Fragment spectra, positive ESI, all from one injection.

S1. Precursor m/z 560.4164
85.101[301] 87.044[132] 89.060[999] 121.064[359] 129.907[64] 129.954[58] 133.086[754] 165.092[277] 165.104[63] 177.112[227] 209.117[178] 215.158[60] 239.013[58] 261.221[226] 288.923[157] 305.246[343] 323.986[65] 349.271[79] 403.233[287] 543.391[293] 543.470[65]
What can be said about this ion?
C30H58NO8+; most likely C30H54O8 as [M+NH4]+. No structure assigned. Retention time: 5.9 min.
Peak assignments: 543.391 = C30H55O8+ (NH3 lost); 403.233 = C20H35O8+; 305.246 = C20H33O2+; 261.221 = C18H29O+; 209.117 = C12H17O3+; 165.092 = C10H13O2+; 121.064 = C8H9O+; 87.044 = C4H7O2+; 85.101 = C6H13+

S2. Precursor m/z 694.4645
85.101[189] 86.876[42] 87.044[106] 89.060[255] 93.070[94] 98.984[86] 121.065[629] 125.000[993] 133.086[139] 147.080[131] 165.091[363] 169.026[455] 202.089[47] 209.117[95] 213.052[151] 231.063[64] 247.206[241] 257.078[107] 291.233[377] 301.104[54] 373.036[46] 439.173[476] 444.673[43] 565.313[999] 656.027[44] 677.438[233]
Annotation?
C35H69NO10P+; most likely C35H65O10P as [M+NH4]+. No structure assigned. Retention time: 6.9 min.
Peak assignments: 677.438 = C35H66O10P+ (NH3 lost); 565.313 = C27H50O10P+; 439.173 = C18H32O10P+; 301.104 = C10H22O8P+; 291.233 = C19H31O2+; 257.078 = C8H18O7P+; 247.206 = C17H27O+; 231.063 = C6H16O7P+; 213.052 = C6H14O6P+; 209.117 = C12H17O3+; 169.026 = C4H10O5P+; 165.091 = C10H13O2+; 147.080 = C10H11O+; 125.000 = C2H6O4P+; 121.065 = C8H9O+; 98.984 = H4O4P+; 93.070 = C7H9+; 87.044 = C4H7O2+; 85.101 = C6H13+

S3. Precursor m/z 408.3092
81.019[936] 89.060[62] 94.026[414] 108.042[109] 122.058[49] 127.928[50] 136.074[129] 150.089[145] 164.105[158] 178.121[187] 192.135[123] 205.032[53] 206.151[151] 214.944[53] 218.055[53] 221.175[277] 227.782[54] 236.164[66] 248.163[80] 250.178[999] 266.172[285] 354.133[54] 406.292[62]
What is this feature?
Unassigned. Retention time: 7.4 min.

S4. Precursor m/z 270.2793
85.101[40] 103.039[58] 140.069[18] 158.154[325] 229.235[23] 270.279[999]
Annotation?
The ion is C17H36NO+. Retention time: 6.8 min.
Peak assignments: 270.279 = precursor; 158.154 = C9H20NO+; 85.101 = C6H13+

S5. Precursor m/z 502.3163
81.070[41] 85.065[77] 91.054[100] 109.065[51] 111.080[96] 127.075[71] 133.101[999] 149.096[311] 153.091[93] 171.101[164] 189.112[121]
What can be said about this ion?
C29H40O6, [M+NH4]+: CCCc1ccc(C2OC(C(O)CO)C3OC(c4ccc(CCC)cc4)OC(CCC)C3O2)cc1 or an isomer (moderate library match). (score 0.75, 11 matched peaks). Retention time: 6.2 min.
Peak assignments: 189.112 = C9H17O4+; 171.101 = C9H15O3+; 153.091 = C9H13O2+; 149.096 = C10H13O+; 133.101 = C10H13+; 109.065 = C7H9O+; 91.054 = C7H7+; 85.065 = C5H9O+

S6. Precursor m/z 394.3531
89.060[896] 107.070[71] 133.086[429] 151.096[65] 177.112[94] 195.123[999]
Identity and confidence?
C21H48NO5+; most likely C21H44O5 as [M+NH4]+. No structure assigned. Retention time: 6.2 min.
Possible structures for C21H44O5 [M+NH4]+ (probability): 13% 2-[2-[2-(2-tridecoxyethoxy)ethoxy]ethoxy]ethanol, CCCCCCCCCCCCCOCCOCCOCCOCCO; 6% 2-[2-[2-(2-tridecan-7-yloxyethoxy)ethoxy]ethoxy]ethanol, CCCCCCC(CCCCCC)OCCOCCOCCOCCO; 4% CCCCCCCCCCCC(C)OCCOCCOCCOCCO (in silico); 77% none of these
Peak assignments: 195.123 = C8H19O5+; 151.096 = C6H15O4+; 107.070 = C4H11O3+

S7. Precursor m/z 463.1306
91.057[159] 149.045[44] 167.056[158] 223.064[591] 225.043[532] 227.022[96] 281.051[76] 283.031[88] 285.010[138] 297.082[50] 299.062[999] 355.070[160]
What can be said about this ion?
The ion is C23H22F3N2O3S+. Retention time: 6.4 min.
Peak assignments: 299.062 = C16H9F2N2O2+; 281.051 = C16H7F2N2O+; 91.057 = C4H11S+

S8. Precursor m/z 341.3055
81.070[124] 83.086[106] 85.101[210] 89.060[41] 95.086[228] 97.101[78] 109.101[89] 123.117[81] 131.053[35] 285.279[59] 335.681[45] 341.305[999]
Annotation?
The ion is C21H41O3+. Retention time: 7.9 min.
Peak assignments: 341.305 = precursor; 285.279 = C18H37O2+ (C3H4O lost); 123.117 = C9H15+; 109.101 = C8H13+; 97.101 = C7H13+; 95.086 = C7H11+; 85.101 = C6H13+; 83.086 = C6H11+; 81.070 = C6H9+

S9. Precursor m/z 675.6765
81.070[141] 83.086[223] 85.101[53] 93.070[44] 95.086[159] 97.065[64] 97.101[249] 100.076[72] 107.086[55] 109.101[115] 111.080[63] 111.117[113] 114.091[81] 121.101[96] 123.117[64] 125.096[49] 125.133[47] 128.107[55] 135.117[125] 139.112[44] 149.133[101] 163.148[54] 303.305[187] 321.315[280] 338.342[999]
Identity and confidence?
The ion is C44H87N2O2+. Retention time: 9.0 min.
Peak assignments: 338.342 = C22H44NO+; 321.315 = C22H41O+; 303.305 = C22H39+; 163.148 = C12H19+; 149.133 = C11H17+; 139.112 = C9H15O+; 135.117 = C10H15+; 128.107 = C7H14NO+; 125.133 = C9H17+; 125.096 = C8H13O+; 123.117 = C9H15+; 121.101 = C9H13+; 114.091 = C6H12NO+; 111.117 = C8H15+; 111.080 = C7H11O+; 109.101 = C8H13+; 107.086 = C8H11+; 100.076 = C5H10NO+; 97.101 = C7H13+; 97.065 = C6H9O+; 95.086 = C7H11+; 93.070 = C7H9+; 85.101 = C6H13+; 83.086 = C6H11+; 81.070 = C6H9+

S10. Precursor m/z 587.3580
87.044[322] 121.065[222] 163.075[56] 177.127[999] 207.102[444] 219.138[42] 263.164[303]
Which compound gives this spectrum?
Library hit: Oc1c(C)cc(CCC(=O)OCCOCCOCCOC(=O)CCc2cc(C)c(O)c(C(C)(C)C)c2)cc1C(C)(C)C; C34H50O8; [M+H]+. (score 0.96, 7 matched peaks). Retention time: 5.9 min.
Peak assignments: 263.164 = C16H23O3+ (*CCOC(=O)CCc1cc(C)c(O)c(C(C)(C)C)c1); 219.138 = C14H19O2+ (*C(=O)CCc1cc(C)c(O)c(C(C)(C)C)c1); 207.102 = C12H15O3+; 177.127 = C12H17O+ (*Cc1cc(C)c(O)c(C(C)(C)C)c1); 163.075 = C10H11O2+; 121.065 = C8H9O+; 87.044 = C4H7O2+

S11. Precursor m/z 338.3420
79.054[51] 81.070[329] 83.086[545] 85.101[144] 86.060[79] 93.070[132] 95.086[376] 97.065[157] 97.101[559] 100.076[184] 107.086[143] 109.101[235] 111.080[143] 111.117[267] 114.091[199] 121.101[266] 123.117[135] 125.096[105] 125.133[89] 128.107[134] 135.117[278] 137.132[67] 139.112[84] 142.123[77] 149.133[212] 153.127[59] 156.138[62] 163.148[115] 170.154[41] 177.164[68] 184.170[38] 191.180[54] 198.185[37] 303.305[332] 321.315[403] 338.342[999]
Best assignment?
The ion is C22H44NO+. May be an in-source fragment. Retention time: 9.1 min.
Peak assignments: 338.342 = precursor; 321.315 = C22H41O+ (NH3 lost); 303.305 = C22H39+ (H2O + NH3 lost); 198.185 = C12H24NO+; 184.170 = C11H22NO+; 177.164 = C13H21+; 170.154 = C10H20NO+; 163.148 = C12H19+; 156.138 = C9H18NO+; 153.127 = C10H17O+; 149.133 = C11H17+; 142.123 = C8H16NO+; 139.112 = C9H15O+; 137.132 = C10H17+; 135.117 = C10H15+; 128.107 = C7H14NO+; 125.133 = C9H17+; 125.096 = C8H13O+; 123.117 = C9H15+; 121.101 = C9H13+; 114.091 = C6H12NO+; 111.117 = C8H15+; 111.080 = C7H11O+; 109.101 = C8H13+; 107.086 = C8H11+; 100.076 = C5H10NO+; 97.101 = C7H13+; 97.065 = C6H9O+; 95.086 = C7H11+; 93.070 = C7H9+; 86.060 = C4H8NO+; 85.101 = C6H13+; 83.086 = C6H11+; 81.070 = C6H9+; 79.054 = C6H7+

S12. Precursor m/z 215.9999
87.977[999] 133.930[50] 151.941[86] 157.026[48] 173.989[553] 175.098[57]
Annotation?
Unassigned. Retention time: 9.1 min.

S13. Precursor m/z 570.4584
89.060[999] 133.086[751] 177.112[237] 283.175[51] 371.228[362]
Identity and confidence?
C29H64NO9+; most likely C29H60O9 as [M+NH4]+. No structure assigned. Retention time: 6.0 min.
Possible structures for C29H60O9 [M+NH4]+ (probability): 26% CCCCCCCCCCCC(C)OCCOCCOCCOCCOCCOCCOCCOCCO; 14% CCCCCCCCCCCCCOCCOCCOCCOCCOCCOCCOCCOCCO; 4% CCCCCCCCCCC(CC)OCCOCCOCCOCCOCCOCCOCCOCCO (in silico); 3% CCCCCCC(CCCCCC)OCCOCCOCCOCCOCCOCCOCCOCCO (in silico); 53% none of these
Peak assignments: 371.228 = C16H35O9+; 283.175 = C12H27O7+; 177.112 = C8H17O4+; 133.086 = C6H13O3+; 89.060 = C4H9O2+

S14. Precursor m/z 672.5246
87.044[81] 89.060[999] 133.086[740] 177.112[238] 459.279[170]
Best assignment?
C34H74NO11+; most likely C34H70O11 as [M+NH4]+. No structure assigned. Retention time: 6.5 min.
Possible structures for C34H70O11 [M+NH4]+ (probability): 28% CCCCCCCCCCCCCCOCCOCCOCCOCCOCCOCCOCCOCCOCCOCCO; 5% CCCCCCCCCCCCC(C)OCCOCCOCCOCCOCCOCCOCCOCCOCCOCCO (in silico); 67% none of these
Peak assignments: 459.279 = C20H43O11+; 177.112 = C8H17O4+; 133.086 = C6H13O3+; 89.060 = C4H9O2+; 87.044 = C4H7O2+

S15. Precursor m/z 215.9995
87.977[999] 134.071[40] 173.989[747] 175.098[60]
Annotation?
Unknown. Retention time: 9.9 min.

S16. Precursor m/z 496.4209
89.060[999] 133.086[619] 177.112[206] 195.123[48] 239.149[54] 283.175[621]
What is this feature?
C26H58NO7+; most likely C26H54O7 as [M+NH4]+. No structure assigned. Likely class: Organooxygen compounds. Retention time: 6.7 min.
Possible structures for C26H54O7 [M+NH4]+ (probability): 30% 3,6,9,12,15,18-Hexaoxadotriacontan-1-ol, CCCCCCCCCCCCCCOCCOCCOCCOCCOCCOCCO; 7% CCCCCCCCCCCCC(C)OCCOCCOCCOCCOCCOCCO (in silico); 63% none of these
Peak assignments: 283.175 = C12H27O7+; 239.149 = C10H23O6+; 195.123 = C8H19O5+

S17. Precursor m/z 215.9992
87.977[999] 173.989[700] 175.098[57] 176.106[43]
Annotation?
No confident match or formula. Retention time: 10.1 min.

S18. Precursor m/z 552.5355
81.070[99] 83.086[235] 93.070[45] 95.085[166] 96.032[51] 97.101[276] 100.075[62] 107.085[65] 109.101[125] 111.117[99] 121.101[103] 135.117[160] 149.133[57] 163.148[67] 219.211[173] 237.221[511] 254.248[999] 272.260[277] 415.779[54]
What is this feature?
Best ion formula, uncertain: C35H70NO3+. Retention time: 10.4 min.
Peak assignments: 254.248 = C16H32NO+; 237.221 = C16H29O+; 219.211 = C16H27+; 163.148 = C12H19+; 149.133 = C11H17+; 135.117 = C10H15+; 121.101 = C9H13+; 111.117 = C8H15+; 109.101 = C8H13+; 107.085 = C8H11+; 100.075 = C5H10NO+; 97.101 = C7H13+; 95.085 = C7H11+; 93.070 = C7H9+; 83.086 = C6H11+; 81.070 = C6H9+

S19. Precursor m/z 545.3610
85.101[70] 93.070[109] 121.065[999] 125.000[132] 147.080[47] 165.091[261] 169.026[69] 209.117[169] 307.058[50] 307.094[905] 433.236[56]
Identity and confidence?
C29H54O7P+; most likely C29H53O7P as [M+H]+. No structure assigned. Retention time: 7.3 min.
Peak assignments: 433.236 = C21H38O7P+; 307.094 = C12H20O7P+; 209.117 = C12H17O3+; 169.026 = C4H10O5P+; 165.091 = C10H13O2+; 147.080 = C10H11O+; 125.000 = C2H6O4P+; 121.065 = C8H9O+; 93.070 = C7H9+; 85.101 = C6H13+

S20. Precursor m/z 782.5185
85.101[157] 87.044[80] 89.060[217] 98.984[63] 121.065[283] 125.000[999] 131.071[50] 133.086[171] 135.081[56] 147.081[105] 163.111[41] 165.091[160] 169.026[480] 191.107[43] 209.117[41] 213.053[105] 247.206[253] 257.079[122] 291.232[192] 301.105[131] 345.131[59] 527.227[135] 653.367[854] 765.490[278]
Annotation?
C39H77NO12P+; most likely C39H73O12P as [M+NH4]+. No structure assigned. Retention time: 6.8 min.
Peak assignments: 765.490 = C39H74O12P+ (NH3 lost); 653.367 = C31H58O12P+; 527.227 = C22H40O12P+; 345.131 = C12H26O9P+; 301.105 = C10H22O8P+; 291.232 = C19H31O2+; 257.079 = C8H18O7P+; 247.206 = C17H27O+; 213.053 = C6H14O6P+; 209.117 = C12H17O3+; 191.107 = C12H15O2+; 169.026 = C4H10O5P+; 165.091 = C10H13O2+; 163.111 = C11H15O+; 147.081 = C10H11O+; 135.081 = C9H11O+; 133.086 = C6H13O3+; 131.071 = C6H11O3+; 125.000 = C2H6O4P+; 121.065 = C8H9O+; 98.984 = H4O4P+; 89.060 = C4H9O2+; 87.044 = C4H7O2+; 85.101 = C6H13+

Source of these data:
Source: Tunicata
MS platform: Q Exactive
Preparation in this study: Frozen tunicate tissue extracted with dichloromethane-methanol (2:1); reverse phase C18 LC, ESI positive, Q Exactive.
Sample: extract: dichloromethane-methanol (2:1); material: tunicate tissue; method: C18 reverse phase, ESI positive, Q Exactive
Project: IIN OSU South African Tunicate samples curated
